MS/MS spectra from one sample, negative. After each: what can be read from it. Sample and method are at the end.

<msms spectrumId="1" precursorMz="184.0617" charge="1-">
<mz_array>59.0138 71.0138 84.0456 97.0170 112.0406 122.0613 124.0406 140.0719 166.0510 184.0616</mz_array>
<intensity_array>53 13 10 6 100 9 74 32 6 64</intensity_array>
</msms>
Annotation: Ion formula C8H10NO4-; adduct and structure open. CE 27.5.
Annotated peaks: 59.0138 = C2H3O2-; 71.0138 = C3H3O2-; 84.0456 = C4H6NO-; 112.0406 = C5H6NO2-; 122.0613 = C7H8NO-; 124.0406 = C6H6NO2-; 140.0719 = C7H10NO2-; 166.0510 = C8H8NO3-; 184.0616 = precursor

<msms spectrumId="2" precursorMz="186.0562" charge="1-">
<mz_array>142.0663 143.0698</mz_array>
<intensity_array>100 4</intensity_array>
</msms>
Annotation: Likely formula C11H9NO2 ([M-H]-, ion C11H8NO2-). Class: Indoles and derivatives. CE 27.5.
Annotated peaks: 142.0663 = C10H8N-
Chance of each structure for C11H9NO2 [M-H]-: Indoleacrylic acid, O=C(O)C=Cc1c[nH]c2ccccc12, p=41%; 1-methyl-1,4-dihydrofuro[3,4-b]indol-3-one, CC1OC(=O)c2[nH]c3ccccc3c21, p=4%; not listed, p=55%

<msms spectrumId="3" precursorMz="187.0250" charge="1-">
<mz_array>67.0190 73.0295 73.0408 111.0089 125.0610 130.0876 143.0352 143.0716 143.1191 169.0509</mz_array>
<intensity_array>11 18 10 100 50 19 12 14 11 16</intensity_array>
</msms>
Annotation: Likely formula C7H8O6 ([M-H]-, ion C7H7O6-). Class: Carboxylic acids and derivatives. CE 27.5.
Annotated peaks: 67.0190 = C4H3O-; 73.0295 = C3H5O2-; 111.0089 = C5H3O3-; 143.0352 = C6H7O4-
Chance of each structure for C7H8O6 [M-H]-: 2-(methoxycarbonylmethyl)but-2-enedioic acid, COC(=O)CC(=CC(=O)O)C(=O)O, p=8%; 3-(methoxycarbonyl)pent-2-enedioic acid, COC(=O)C(=CC(=O)O)CC(=O)O, p=4%; not listed, p=88%

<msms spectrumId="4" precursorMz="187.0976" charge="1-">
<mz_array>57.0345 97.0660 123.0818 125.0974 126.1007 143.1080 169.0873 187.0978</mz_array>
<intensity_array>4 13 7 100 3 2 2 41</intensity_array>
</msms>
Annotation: Putatively Azelaic acid (C9H16O4, [M-H]-): C(CCCCC(=O)O)CCC(=O)O Shorthand FA 9:1;O2. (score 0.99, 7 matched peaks). CE 27.5.
Annotated peaks: 57.0345 = C3H5O-; 97.0660 = C6H9O-; 123.0818 = C8H11O-; 125.0974 = C8H13O-; 143.1080 = C8H15O2-; 169.0873 = C9H13O3-; 187.0978 = precursor

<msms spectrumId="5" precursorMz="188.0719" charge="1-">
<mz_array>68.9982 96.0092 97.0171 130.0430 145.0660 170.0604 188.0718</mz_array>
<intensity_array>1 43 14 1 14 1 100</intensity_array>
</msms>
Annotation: Ion formula C11H10NO2-; adduct and structure open. CE 27.5.
Annotated peaks: 96.0092 = C4H2NO2-; 97.0171 = C4H3NO2-•; 145.0660 = C10H9O-; 188.0718 = precursor

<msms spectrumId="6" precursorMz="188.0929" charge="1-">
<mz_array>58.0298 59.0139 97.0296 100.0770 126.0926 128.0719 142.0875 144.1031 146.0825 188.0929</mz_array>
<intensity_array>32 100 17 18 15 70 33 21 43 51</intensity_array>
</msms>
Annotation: Ion formula C8H14NO4-; adduct and structure open. CE 27.5.
Annotated peaks: 58.0298 = C2H4NO-; 59.0139 = C2H3O2-; 97.0296 = C5H5O2-; 100.0770 = C5H10NO-; 126.0926 = C7H12NO-; 128.0719 = C6H10NO2-; 142.0875 = C7H12NO2-; 144.1031 = C7H14NO2-; 146.0825 = C6H12NO3-; 188.0929 = precursor

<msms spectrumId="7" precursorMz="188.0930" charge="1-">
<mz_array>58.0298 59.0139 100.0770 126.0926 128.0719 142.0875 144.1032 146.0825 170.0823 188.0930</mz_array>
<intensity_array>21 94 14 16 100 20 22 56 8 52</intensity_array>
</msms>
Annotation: Ion formula C8H14NO4-; adduct and structure open. CE 27.5.
Annotated peaks: 58.0298 = C2H4NO-; 59.0139 = C2H3O2-; 100.0770 = C5H10NO-; 126.0926 = C7H12NO-; 128.0719 = C6H10NO2-; 142.0875 = C7H12NO2-; 144.1032 = C7H14NO2-; 146.0825 = C6H12NO3-; 170.0823 = C8H12NO3-; 188.0930 = precursor

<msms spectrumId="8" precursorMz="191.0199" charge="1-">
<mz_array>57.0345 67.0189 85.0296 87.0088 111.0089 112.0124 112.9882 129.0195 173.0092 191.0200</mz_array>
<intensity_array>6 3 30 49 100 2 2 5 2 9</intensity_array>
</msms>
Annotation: C6H8O7, seen as [M-H]-. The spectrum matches Citric acid, OC(=O)C(O)(CC(=O)O)CC(=O)O (MSI level 2). Class: Organic acids and derivatives > Carboxylic acids and derivatives. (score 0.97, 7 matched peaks). CE 27.5.
Annotated peaks: 57.0345 = C3H5O-; 85.0296 = C4H5O2-; 87.0088 = C3H3O3-; 111.0089 = C5H3O3-; 129.0195 = C5H5O4-; 173.0092 = C6H5O6-; 191.0200 = precursor

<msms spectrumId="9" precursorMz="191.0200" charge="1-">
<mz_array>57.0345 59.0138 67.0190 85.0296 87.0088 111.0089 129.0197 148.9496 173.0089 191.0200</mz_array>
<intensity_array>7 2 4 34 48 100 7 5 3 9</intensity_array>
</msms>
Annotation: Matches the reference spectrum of Citric acid. Formula C6H8O7, ion [M-H]-, structure O=C(O)CC(O)(CC(=O)O)C(=O)O. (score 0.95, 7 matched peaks). CE 27.5.
Annotated peaks: 57.0345 = C3H5O-; 85.0296 = C4H5O2-; 87.0088 = C3H3O3-; 111.0089 = C5H3O3-; 129.0197 = C5H5O4-; 173.0089 = C6H5O6-; 191.0200 = precursor

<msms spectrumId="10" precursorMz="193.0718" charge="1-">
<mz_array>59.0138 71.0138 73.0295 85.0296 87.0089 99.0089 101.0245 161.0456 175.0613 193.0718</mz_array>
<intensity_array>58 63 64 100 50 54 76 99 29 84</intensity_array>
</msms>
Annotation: Tentative: Quebrachitol (C7H14O6, [M-H]-), OC1C(O)C(O)C(O)C(OC)C1O, or a close isomer. Ambiguous: Methyl beta-galactoside (COC1OC(CO)C(O)C(O)C1O) fits too. CE 27.5.
Annotated peaks: 59.0138 = C2H3O2-; 71.0138 = C3H3O2-; 73.0295 = C3H5O2-; 85.0296 = C4H5O2-; 87.0089 = C3H3O3-; 99.0089 = C4H3O3-; 101.0245 = C4H5O3-; 161.0456 = C6H9O5-; 175.0613 = C7H11O5-; 193.0718 = precursor

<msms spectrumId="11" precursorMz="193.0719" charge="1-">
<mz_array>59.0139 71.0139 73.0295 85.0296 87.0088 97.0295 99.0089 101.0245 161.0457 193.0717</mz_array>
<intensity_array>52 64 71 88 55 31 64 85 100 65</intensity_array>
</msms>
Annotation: [M-H]- of C7H14O6. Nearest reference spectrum Quebrachitol, COC1C(O)C(O)C(O)C(O)C1O; the fit is partial, so an isomer is as likely. Belongs to Organooxygen compounds. CE 27.5.
Annotated peaks: 59.0139 = C2H3O2-; 71.0139 = C3H3O2-; 73.0295 = C3H5O2-; 85.0296 = C4H5O2-; 87.0088 = C3H3O3-; 97.0295 = C5H5O2-; 99.0089 = C4H3O3-; 101.0245 = C4H5O3-; 161.0457 = C6H9O5-; 193.0717 = precursor

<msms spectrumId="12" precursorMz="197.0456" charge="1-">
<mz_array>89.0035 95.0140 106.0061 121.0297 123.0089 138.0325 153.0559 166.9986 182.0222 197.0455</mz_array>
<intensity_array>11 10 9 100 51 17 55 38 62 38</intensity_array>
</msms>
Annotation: Level 2: Syringic acid | C9H10O5 | [M-H]- | COc1cc(C(=O)O)cc(OC)c1O. CE 27.5.
Annotated peaks: 95.0140 = C5H3O2-; 121.0297 = C7H5O2-; 138.0325 = C7H6O3-•; 153.0559 = C8H9O3-; 182.0222 = C8H6O5-•; 197.0455 = precursor

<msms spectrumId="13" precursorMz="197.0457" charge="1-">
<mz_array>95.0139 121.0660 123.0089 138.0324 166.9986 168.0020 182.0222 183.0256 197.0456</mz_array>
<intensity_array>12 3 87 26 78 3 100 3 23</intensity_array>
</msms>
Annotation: Neutral formula C9H10O5 ([M-H]-); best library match Syringic acid, SMILES COc1cc(C(=O)O)cc(OC)c1O. The isomer 2-Hydroxy-3,4-Dimethoxybenzoic Acid (COc1ccc(C(=O)O)c(O)c1OC) fits about as well. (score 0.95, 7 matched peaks). CE 27.5.
Annotated peaks: 95.0139 = C5H3O2-; 138.0324 = C7H6O3-•; 182.0222 = C8H6O5-•; 197.0456 = precursor

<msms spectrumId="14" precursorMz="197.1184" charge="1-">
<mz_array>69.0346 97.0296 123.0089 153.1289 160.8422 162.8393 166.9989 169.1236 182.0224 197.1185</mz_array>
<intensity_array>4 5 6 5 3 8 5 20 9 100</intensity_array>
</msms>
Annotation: Ion formula C11H17O3-; adduct and structure open. CE 27.5.
Annotated peaks: 69.0346 = C4H5O-; 97.0296 = C5H5O2-; 153.1289 = C10H17O-; 169.1236 = C10H17O2-; 197.1185 = precursor

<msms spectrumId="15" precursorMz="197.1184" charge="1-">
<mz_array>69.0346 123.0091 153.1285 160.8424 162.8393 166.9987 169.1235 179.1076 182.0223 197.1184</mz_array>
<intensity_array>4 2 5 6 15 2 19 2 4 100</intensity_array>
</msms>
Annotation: Ion formula C11H17O3-; adduct and structure open. CE 27.5.
Annotated peaks: 69.0346 = C4H5O-; 153.1285 = C10H17O-; 169.1235 = C10H17O2-; 179.1076 = C11H15O2-; 197.1184 = precursor

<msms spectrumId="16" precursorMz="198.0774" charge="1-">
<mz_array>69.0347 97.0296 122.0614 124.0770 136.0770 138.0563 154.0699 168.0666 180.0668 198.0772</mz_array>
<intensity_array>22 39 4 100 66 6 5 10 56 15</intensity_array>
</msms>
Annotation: Likely formula C9H13NO4 ([M-H]-, ion C9H12NO4-). CE 27.5.
Annotated peaks: 69.0347 = C4H5O-; 97.0296 = C5H5O2-; 122.0614 = C7H8NO-; 124.0770 = C7H10NO-; 136.0770 = C8H10NO-; 138.0563 = C7H8NO2-; 168.0666 = C8H10NO3-; 180.0668 = C9H10NO3-; 198.0772 = precursor

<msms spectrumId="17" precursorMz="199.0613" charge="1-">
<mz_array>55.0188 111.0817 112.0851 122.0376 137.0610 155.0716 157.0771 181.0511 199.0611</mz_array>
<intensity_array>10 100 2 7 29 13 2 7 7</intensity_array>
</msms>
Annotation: Likely formula C9H12O5 ([M-H]-, ion C9H11O5-). CE 27.5.
Annotated peaks: 55.0188 = C3H3O-; 111.0817 = C7H11O-; 137.0610 = C8H9O2-; 155.0716 = C8H11O3-; 181.0511 = C9H9O4-; 199.0611 = precursor

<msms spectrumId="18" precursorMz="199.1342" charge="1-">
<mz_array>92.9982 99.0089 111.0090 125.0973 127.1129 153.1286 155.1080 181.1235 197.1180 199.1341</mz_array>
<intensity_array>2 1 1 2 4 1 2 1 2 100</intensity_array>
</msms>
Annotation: Ion formula C11H19O3-; adduct and structure open. CE 27.5.
Annotated peaks: 99.0089 = C4H3O3-; 125.0973 = C8H13O-; 127.1129 = C8H15O-; 153.1286 = C10H17O-; 155.1080 = C9H15O2-; 181.1235 = C11H17O2-; 199.1341 = precursor

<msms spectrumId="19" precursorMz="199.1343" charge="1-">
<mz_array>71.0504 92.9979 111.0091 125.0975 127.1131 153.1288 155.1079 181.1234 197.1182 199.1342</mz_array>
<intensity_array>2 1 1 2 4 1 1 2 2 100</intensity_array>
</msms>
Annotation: Ion formula C11H19O3-; adduct and structure open. CE 27.5.
Annotated peaks: 71.0504 = C4H7O-; 125.0975 = C8H13O-; 127.1131 = C8H15O-; 153.1288 = C10H17O-; 155.1079 = C9H15O2-; 181.1234 = C11H17O2-; 199.1342 = precursor

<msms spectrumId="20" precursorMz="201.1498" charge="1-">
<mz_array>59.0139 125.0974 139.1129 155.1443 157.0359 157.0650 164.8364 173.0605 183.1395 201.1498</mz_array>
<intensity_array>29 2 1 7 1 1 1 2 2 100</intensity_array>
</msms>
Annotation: Ion formula C11H21O3-; adduct and structure open. CE 27.5.
Annotated peaks: 59.0139 = C2H3O2-; 125.0974 = C8H13O-; 139.1129 = C9H15O-; 155.1443 = C10H19O-; 183.1395 = C11H19O2-; 201.1498 = precursor

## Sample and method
Species named by the depositors: Amorpha fruticosa
Acquired on: Q Exactive
Dataset: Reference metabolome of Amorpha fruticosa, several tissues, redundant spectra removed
